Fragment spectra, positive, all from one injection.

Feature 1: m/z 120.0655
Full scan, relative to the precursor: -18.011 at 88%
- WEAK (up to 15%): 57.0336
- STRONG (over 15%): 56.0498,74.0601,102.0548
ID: Likely formula C4H9NO3 ([M+H]+, ion C4H10NO3+). Likely class: Carboxylic acids and derivatives. Confidence 1.00. RT = 1049 s Collision energy 40.
Candidates for C4H9NO3 [M+H]+, with the chance of each: threonine, CC(O)C(N)C(=O)O (0.16); something else (0.84)
Annotated peaks: m/z 56.0498 C3H6N+ (CH2O2 + H2O lost); m/z 57.0336 C3H5O+ (CH5NO2 lost); m/z 74.0601 C3H8NO+ (CH2O2 lost); m/z 102.0548 C4H8NO2+ (H2O lost)

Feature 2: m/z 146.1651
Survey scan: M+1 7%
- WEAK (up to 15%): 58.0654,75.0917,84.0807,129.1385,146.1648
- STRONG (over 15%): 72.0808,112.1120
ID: C7H19N3, seen as [M+H]+. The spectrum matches spermidine, NCCCCNCCCN (MSI level 2). RT = 1055 s Collision energy 40.
Annotated peaks: m/z 58.0654 C3H8N+ (C4H12N2 lost); m/z 72.0808 C4H10N+ (*CCCCN); m/z 75.0917 C3H11N2+ (C4H9N lost); m/z 129.1385 C7H17N2+ (NH3 lost); m/z 146.1648 precursor

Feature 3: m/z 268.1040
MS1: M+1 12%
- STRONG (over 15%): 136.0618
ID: Ion formula C10H14N5O4+; adduct and structure open. Confidence 0.99. RT = 1075 s Collision energy 40.
Candidates for C10H13N5O4 [M+H]+, with the chance of each: 2-(hydroxymethyl)-5-(2-imino-1H-purin-9-yl)oxolane-3,4-diol, N=c1nc2c(c[nH]1)ncn2C1OC(CO)C(O)C1O (0.14); Adenosine, Nc1ncnc2c1ncn2C1OC(CO)C(O)C1O (0.08); 2-(6-aminopurin-9-yl)oxane-3,4,5-triol, Nc1ncnc2c1ncn2C1OCC(O)C(O)C1O (0.04); something else (0.74)
Annotated peaks: m/z 136.0618 C5H6N5+

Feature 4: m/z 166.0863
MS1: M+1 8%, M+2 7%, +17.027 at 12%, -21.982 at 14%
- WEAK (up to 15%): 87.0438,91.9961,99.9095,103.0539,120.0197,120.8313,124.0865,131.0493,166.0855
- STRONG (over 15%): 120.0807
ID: [M+H]+ of C9H11NO2: Phenylalanine, NC(Cc1ccccc1)C(=O)O. Likely class: Carboxylic acids and derivatives. Confidence 0.93. RT = 1051 s Collision energy 40.
Candidates for C9H11NO2 [M+H]+, with the chance of each: Phenylalanine, NC(Cc1ccccc1)C(=O)O (0.93); something else (0.07)
Annotated peaks: m/z 120.0807 C8H10N+ phenylalanine immonium; m/z 166.0855 precursor

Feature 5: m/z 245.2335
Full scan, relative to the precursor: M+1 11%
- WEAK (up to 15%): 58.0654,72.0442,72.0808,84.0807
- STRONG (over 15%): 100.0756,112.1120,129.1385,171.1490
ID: [M+H]+ of N1-acetylspermine (C12H28N4O); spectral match. CC(=O)NCCCNCCCCNCCCN. Class: Organic acids and derivatives > Carboxylic acids and derivatives. RT = 1053 s Collision energy 40.
Annotated peaks: m/z 58.0654 C3H8N+; m/z 72.0442 C3H6NO+; m/z 84.0807 C5H10N+; m/z 100.0756 C5H10NO+ (*CCCNC(C)=O); m/z 112.1120 C7H14N+; m/z 129.1385 C7H17N2+ (*CCCCNCCCN); m/z 171.1490 C9H19N2O+ (*CCCCNCCCNC(C)=O)

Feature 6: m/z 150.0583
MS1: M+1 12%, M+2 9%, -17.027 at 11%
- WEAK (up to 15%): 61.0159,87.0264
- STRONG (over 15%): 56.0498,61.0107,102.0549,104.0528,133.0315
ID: [M+H]+ of Methionine (C5H11NO2S); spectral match. CSCCC(N)C(=O)O. (Organic acids and derivatives / Carboxylic acids and derivatives). RT = 1073 s Collision energy 40.
Annotated peaks: m/z 56.0498 C3H6N+ (C2H6O2S lost); m/z 61.0107 C2H5S+ (C3H7NO2 lost); m/z 87.0264 C4H7S+ (CH5NO2 lost); m/z 102.0549 C4H8NO2+ (CH4S lost); m/z 104.0528 C4H10NS+ (CH2O2 lost); m/z 133.0315 C5H9O2S+ (NH3 lost)

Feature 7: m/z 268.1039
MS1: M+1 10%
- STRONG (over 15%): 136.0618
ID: Ion formula C10H14N5O4+; adduct and structure open. Confidence 0.93. RT = 1063 s Collision energy 40.
Candidates for C10H13N5O4 [M+H]+, with the chance of each: 2-(hydroxymethyl)-5-(2-imino-1H-purin-9-yl)oxolane-3,4-diol, N=c1nc2c(c[nH]1)ncn2C1OC(CO)C(O)C1O (0.14); Adenosine, Nc1ncnc2c1ncn2C1OC(CO)C(O)C1O (0.08); 2-(6-aminopurin-9-yl)oxane-3,4,5-triol, Nc1ncnc2c1ncn2C1OCC(O)C(O)C1O (0.07); Nc1nncc2c1ncn2C1OC(CO)C(O)C1O (0.04); something else (0.67)
Annotated peaks: m/z 136.0618 C5H6N5+

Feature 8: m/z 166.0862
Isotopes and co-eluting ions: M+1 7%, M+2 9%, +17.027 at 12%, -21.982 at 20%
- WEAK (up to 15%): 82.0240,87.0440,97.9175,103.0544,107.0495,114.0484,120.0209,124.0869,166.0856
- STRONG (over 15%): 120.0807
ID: [M+H]+ of C9H11NO2: Phenylalanine, NC(Cc1ccccc1)C(=O)O. Likely class: Carboxylic acids and derivatives. Confidence 0.92. RT = 1063 s Collision energy 40.
Candidates for C9H11NO2 [M+H]+, with the chance of each: Phenylalanine, NC(Cc1ccccc1)C(=O)O (0.92); something else (0.08)
Annotated peaks: m/z 87.0440 C4H7O2+ (C5H5N lost); m/z 103.0544 C8H7+ (CH5NO2 lost); m/z 120.0807 C8H10N+ phenylalanine immonium; m/z 166.0856 precursor

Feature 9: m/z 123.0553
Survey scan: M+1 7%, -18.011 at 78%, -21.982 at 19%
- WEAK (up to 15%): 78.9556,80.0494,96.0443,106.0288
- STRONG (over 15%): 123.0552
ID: [M+H]+ of C6H6N2O: Nicotinamide, NC(=O)c1cccnc1. Likely class: Pyridines and derivatives. Confidence 0.91. RT = 1071 s Collision energy 40.
Candidates for C6H6N2O [M+H]+, with the chance of each: Nicotinamide, NC(=O)c1cccnc1 (0.91); something else (0.09)
Annotated peaks: m/z 80.0494 C5H6N+ (HNCO lost); m/z 96.0443 C5H6NO+ (HCN lost); m/z 106.0288 C6H4NO+ (NH3 lost); m/z 123.0552 precursor

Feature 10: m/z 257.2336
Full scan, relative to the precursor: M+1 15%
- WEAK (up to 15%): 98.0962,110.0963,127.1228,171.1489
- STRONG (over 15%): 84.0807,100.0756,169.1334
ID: Likely formula C13H28N4O ([M+H]+, ion C13H29N4O+). Confidence 0.74. RT = 1037 s Collision energy 40.
Annotated peaks: m/z 84.0807 C5H10N+; m/z 98.0962 C6H12N+; m/z 100.0756 C5H10NO+; m/z 169.1334 C9H17N2O+ (C4H12N2 lost); m/z 171.1489 C9H19N2O+ (C4H10N2 lost)

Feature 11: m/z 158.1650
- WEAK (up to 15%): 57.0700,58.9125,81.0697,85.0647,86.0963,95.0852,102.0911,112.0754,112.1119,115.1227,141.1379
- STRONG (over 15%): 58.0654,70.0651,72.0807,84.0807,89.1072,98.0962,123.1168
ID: Likely formula C8H19N3 ([M+H]+, ion C8H20N3+). Likely class: Organonitrogen compounds. Confidence 0.94. RT = 1055 s Collision energy 40.
Candidates for C8H19N3 [M+H]+, with the chance of each: NCC=CCNCCCCN (in silico) (0.15); CNCCCNCC=CCN (in silico) (0.03); something else (0.82)
Annotated peaks: m/z 57.0700 C4H9+; m/z 58.0654 C3H8N+; m/z 70.0651 C4H8N+ (C4H12N2 lost); m/z 72.0807 C4H10N+ (C4H10N2 lost); m/z 81.0697 C6H9+ (C2H11N3 lost); m/z 84.0807 C5H10N+ (C3H10N2 lost); m/z 86.0963 C5H12N+ (C3H8N2 lost); m/z 89.1072 C4H13N2+ (C4H7N lost); m/z 98.0962 C6H12N+ (C2H8N2 lost); m/z 112.1119 C7H14N+ (CH6N2 lost); m/z 115.1227 C6H15N2+ (C2H5N lost); m/z 141.1379 C8H17N2+ (NH3 lost)

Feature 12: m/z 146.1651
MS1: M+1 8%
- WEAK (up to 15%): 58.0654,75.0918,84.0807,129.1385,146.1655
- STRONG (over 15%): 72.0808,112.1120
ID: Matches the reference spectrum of spermidine. Formula C7H19N3, ion [M+H]+, structure NCCCCNCCCN. Compound class: Organic nitrogen compounds / Organonitrogen compounds. RT = 1043 s Collision energy 40.
Annotated peaks: m/z 58.0654 C3H8N+ (C4H12N2 lost); m/z 72.0808 C4H10N+ (*CCCCN); m/z 75.0918 C3H11N2+ (C4H9N lost); m/z 129.1385 C7H17N2+ (NH3 lost); m/z 146.1655 precursor

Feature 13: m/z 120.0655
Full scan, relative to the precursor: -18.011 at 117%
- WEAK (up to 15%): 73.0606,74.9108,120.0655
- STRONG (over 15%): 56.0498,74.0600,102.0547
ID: Likely formula C4H9NO3 ([M+H]+, ion C4H10NO3+). Likely class: Carboxylic acids and derivatives. Confidence 1.00. RT = 1061 s Collision energy 40.
Candidates for C4H9NO3 [M+H]+, with the chance of each: threonine, CC(O)C(N)C(=O)O (0.16); something else (0.84)
Annotated peaks: m/z 56.0498 C3H6N+ (CH2O2 + H2O lost); m/z 74.0600 C3H8NO+ (CH2O2 lost); m/z 102.0547 C4H8NO2+ (H2O lost); m/z 120.0655 precursor

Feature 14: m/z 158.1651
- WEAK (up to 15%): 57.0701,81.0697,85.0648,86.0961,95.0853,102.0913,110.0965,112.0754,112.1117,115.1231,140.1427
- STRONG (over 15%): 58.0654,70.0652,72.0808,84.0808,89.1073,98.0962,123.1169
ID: Likely formula C8H19N3 ([M+H]+, ion C8H20N3+). Likely class: Organonitrogen compounds. Confidence 0.94. RT = 1041 s Collision energy 40.
Candidates for C8H19N3 [M+H]+, with the chance of each: NCC=CCNCCCCN (in silico) (0.15); CNCCCNCC=CCN (in silico) (0.03); something else (0.82)
Annotated peaks: m/z 57.0701 C4H9+; m/z 58.0654 C3H8N+; m/z 70.0652 C4H8N+ (C4H12N2 lost); m/z 72.0808 C4H10N+ (C4H10N2 lost); m/z 84.0808 C5H10N+ (C3H10N2 lost); m/z 86.0961 C5H12N+ (C3H8N2 lost); m/z 89.1073 C4H13N2+ (C4H7N lost); m/z 98.0962 C6H12N+ (C2H8N2 lost); m/z 115.1231 C6H15N2+ (C2H5N lost)

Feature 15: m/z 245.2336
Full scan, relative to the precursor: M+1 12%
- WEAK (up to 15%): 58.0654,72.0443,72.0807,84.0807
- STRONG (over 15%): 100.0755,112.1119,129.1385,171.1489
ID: Neutral formula C12H28N4O ([M+H]+); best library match N1-acetylspermine, SMILES CC(=O)NCCCNCCCCNCCCN. Class: Organic acids and derivatives > Carboxylic acids and derivatives. RT = 1065 s Collision energy 40.
Annotated peaks: m/z 58.0654 C3H8N+; m/z 72.0443 C3H6NO+; m/z 84.0807 C5H10N+; m/z 100.0755 C5H10NO+ (*CCCNC(C)=O); m/z 112.1119 C7H14N+; m/z 129.1385 C7H17N2+ (*CCCCNCCCN); m/z 171.1489 C9H19N2O+ (*CCCCNCCCNC(C)=O)

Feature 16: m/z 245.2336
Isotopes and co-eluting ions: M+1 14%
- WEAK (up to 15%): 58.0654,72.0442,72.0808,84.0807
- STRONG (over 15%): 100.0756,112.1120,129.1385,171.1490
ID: Putatively N1-acetylspermine (C12H28N4O, [M+H]+): CC(=O)NCCCNCCCCNCCCN. Class: Organic acids and derivatives / Carboxylic acids and derivatives. RT = 1039 s Collision energy 40.
Annotated peaks: m/z 58.0654 C3H8N+; m/z 72.0442 C3H6NO+; m/z 84.0807 C5H10N+; m/z 100.0756 C5H10NO+ (*CCCNC(C)=O); m/z 112.1120 C7H14N+; m/z 129.1385 C7H17N2+ (*CCCCNCCCN); m/z 171.1490 C9H19N2O+ (*CCCCNCCCNC(C)=O)

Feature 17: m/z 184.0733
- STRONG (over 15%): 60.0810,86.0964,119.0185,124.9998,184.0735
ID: Ion formula C5H15NO4P+; adduct and structure open. Confidence 0.99. RT = 1069 s Collision energy 40.
Annotated peaks: m/z 60.0810 C3H10N+; m/z 86.0964 C5H12N+ (H3PO4 lost); m/z 124.9998 C2H6O4P+ (C3H9N lost); m/z 184.0735 precursor

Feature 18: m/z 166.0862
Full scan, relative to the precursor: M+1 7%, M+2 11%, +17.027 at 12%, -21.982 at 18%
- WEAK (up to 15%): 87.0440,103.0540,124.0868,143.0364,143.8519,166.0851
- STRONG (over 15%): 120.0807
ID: [M+H]+ of C9H11NO2: Phenylalanine, NC(Cc1ccccc1)C(=O)O. Likely class: Carboxylic acids and derivatives. Confidence 0.93. RT = 1039 s Collision energy 40.
Candidates for C9H11NO2 [M+H]+, with the chance of each: Phenylalanine, NC(Cc1ccccc1)C(=O)O (0.93); something else (0.07)
Annotated peaks: m/z 87.0440 C4H7O2+ (C5H5N lost); m/z 103.0540 C8H7+ (CH5NO2 lost); m/z 120.0807 C8H10N+ phenylalanine immonium; m/z 166.0851 precursor

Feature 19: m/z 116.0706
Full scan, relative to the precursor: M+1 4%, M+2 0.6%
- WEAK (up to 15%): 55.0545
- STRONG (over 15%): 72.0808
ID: Ion formula C5H10NO2+; adduct and structure open. Confidence 1.00. RT = 1055 s Collision energy 40.
Annotated peaks: m/z 55.0545 C4H7+ (CH3NO2 lost); m/z 72.0808 C4H10N+ (CO2 lost)

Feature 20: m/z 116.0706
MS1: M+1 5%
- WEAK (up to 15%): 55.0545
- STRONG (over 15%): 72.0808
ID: Ion formula C5H10NO2+; adduct and structure open. Confidence 1.00. RT = 1043 s Collision energy 40.
Annotated peaks: m/z 55.0545 C4H7+ (CH3NO2 lost); m/z 72.0808 C4H10N+ (CO2 lost)

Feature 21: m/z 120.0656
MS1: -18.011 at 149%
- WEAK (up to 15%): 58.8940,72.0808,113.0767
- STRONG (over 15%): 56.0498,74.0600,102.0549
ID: Likely formula C4H9NO3 ([M+H]+, ion C4H10NO3+). Likely class: Carboxylic acids and derivatives. Confidence 0.99. RT = 1073 s Collision energy 40.
Candidates for C4H9NO3 [M+H]+, with the chance of each: threonine, CC(O)C(N)C(=O)O (0.16); something else (0.84)
Annotated peaks: m/z 56.0498 C3H6N+ (CH2O2 + H2O lost); m/z 74.0600 C3H8NO+ (CH2O2 lost); m/z 102.0549 C4H8NO2+ (H2O lost)

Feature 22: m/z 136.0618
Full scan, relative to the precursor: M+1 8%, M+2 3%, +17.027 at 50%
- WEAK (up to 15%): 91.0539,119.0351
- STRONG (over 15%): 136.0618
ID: Ion formula C5H6N5+; adduct and structure open. Confidence 1.00. RT = 1069 s Collision energy 40.
Annotated peaks: m/z 119.0351 C5H3N4+ (NH3 lost); m/z 136.0618 precursor

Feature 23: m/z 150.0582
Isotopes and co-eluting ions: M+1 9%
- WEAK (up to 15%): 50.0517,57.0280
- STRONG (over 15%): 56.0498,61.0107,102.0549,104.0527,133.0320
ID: Level 2: Methionine | C5H11NO2S | [M+H]+ | CSCCC(N)C(=O)O. RT = 1049 s Collision energy 40.
Annotated peaks: m/z 56.0498 C3H6N+ (C2H6O2S lost); m/z 61.0107 C2H5S+ (C3H7NO2 lost); m/z 102.0549 C4H8NO2+ (CH4S lost); m/z 104.0527 C4H10NS+ (CH2O2 lost); m/z 133.0320 C5H9O2S+ (NH3 lost)

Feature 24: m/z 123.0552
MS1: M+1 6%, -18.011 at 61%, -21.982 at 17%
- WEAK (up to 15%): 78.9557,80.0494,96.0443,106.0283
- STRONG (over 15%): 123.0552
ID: [M+H]+ of C6H6N2O: Nicotinamide, NC(=O)c1cccnc1. Likely class: Pyridines and derivatives. Confidence 0.91. RT = 1059 s Collision energy 40.
Candidates for C6H6N2O [M+H]+, with the chance of each: Nicotinamide, NC(=O)c1cccnc1 (0.91); something else (0.09)
Annotated peaks: m/z 80.0494 C5H6N+ (HNCO lost); m/z 96.0443 C5H6NO+ (HCN lost); m/z 106.0283 C6H4NO+ (NH3 lost); m/z 123.0552 precursor

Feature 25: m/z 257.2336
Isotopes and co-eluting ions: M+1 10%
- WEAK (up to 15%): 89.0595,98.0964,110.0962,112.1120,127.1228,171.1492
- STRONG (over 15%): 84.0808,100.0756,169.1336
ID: Likely formula C13H28N4O ([M+H]+, ion C13H29N4O+). Confidence 0.74. RT = 1063 s Collision energy 40.
Annotated peaks: m/z 84.0808 C5H10N+; m/z 98.0964 C6H12N+; m/z 100.0756 C5H10NO+; m/z 169.1336 C9H17N2O+ (C4H12N2 lost); m/z 171.1492 C9H19N2O+ (C4H10N2 lost)

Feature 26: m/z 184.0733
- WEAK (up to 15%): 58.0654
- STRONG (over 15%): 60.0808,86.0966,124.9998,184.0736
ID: [M]+ of C5H15NO4P: Phosphocholine, C[N+](C)(C)CCOP(=O)([O-])O. Confidence 0.95. RT = 1045 s Collision energy 40.
Candidates for C5H14NO4P [M]+, with the chance of each: Phosphocholine, C[N+](C)(C)CCOP(=O)([O-])O (0.95); something else (0.05)
Annotated peaks: m/z 58.0654 C3H8N+ dimethyliminium; m/z 60.0808 C3H10N+ protonated trimethylamine; m/z 86.0966 C5H12N+ (H3PO4 lost); m/z 124.9998 C2H6O4P+ (C3H9N lost); m/z 184.0736 precursor

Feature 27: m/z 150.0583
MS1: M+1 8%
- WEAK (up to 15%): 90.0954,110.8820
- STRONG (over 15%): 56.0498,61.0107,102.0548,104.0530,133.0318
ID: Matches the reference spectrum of Methionine. Formula C5H11NO2S, ion [M+H]+, structure CSCCC(N)C(=O)O. Compound class: Organic acids and derivatives > Carboxylic acids and derivatives. RT = 1061 s Collision energy 40.
Annotated peaks: m/z 56.0498 C3H6N+ (C2H6O2S lost); m/z 61.0107 C2H5S+ (C3H7NO2 lost); m/z 102.0548 C4H8NO2+ (CH4S lost); m/z 104.0530 C4H10NS+ (CH2O2 lost); m/z 133.0318 C5H9O2S+ (NH3 lost)

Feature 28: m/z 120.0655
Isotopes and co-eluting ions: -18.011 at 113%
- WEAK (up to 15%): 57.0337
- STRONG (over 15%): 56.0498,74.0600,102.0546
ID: Likely formula C4H9NO3 ([M+H]+, ion C4H10NO3+). Likely class: Carboxylic acids and derivatives. Confidence 1.00. RT = 1037 s Collision energy 40.
Candidates for C4H9NO3 [M+H]+, with the chance of each: threonine, CC(O)C(N)C(=O)O (0.16); something else (0.84)
Annotated peaks: m/z 56.0498 C3H6N+ (CH2O2 + H2O lost); m/z 57.0337 C3H5O+ (CH5NO2 lost); m/z 74.0600 C3H8NO+ (CH2O2 lost); m/z 102.0546 C4H8NO2+ (H2O lost)

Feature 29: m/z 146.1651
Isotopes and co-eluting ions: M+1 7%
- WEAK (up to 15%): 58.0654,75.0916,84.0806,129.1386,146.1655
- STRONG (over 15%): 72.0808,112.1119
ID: Putatively spermidine (C7H19N3, [M+H]+): NCCCCNCCCN. Compound class: Organic nitrogen compounds > Organonitrogen compounds. RT = 1067 s Collision energy 40.
Annotated peaks: m/z 58.0654 C3H8N+ (C4H12N2 lost); m/z 72.0808 C4H10N+ (*CCCCN); m/z 75.0916 C3H11N2+ (C4H9N lost); m/z 129.1386 C7H17N2+ (NH3 lost); m/z 146.1655 precursor

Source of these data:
Species: Homo sapiens
Mass spectrometer: Thermo Q Exactive Plus Orbitrap
This injection: material: tumor-infiltrating myeloid cells; clinical group: glioblastoma; treatment: Tumor; chromatography: HILIC; Water''s Xbridge amide (100 x 3mm, 3.5 um)
Title: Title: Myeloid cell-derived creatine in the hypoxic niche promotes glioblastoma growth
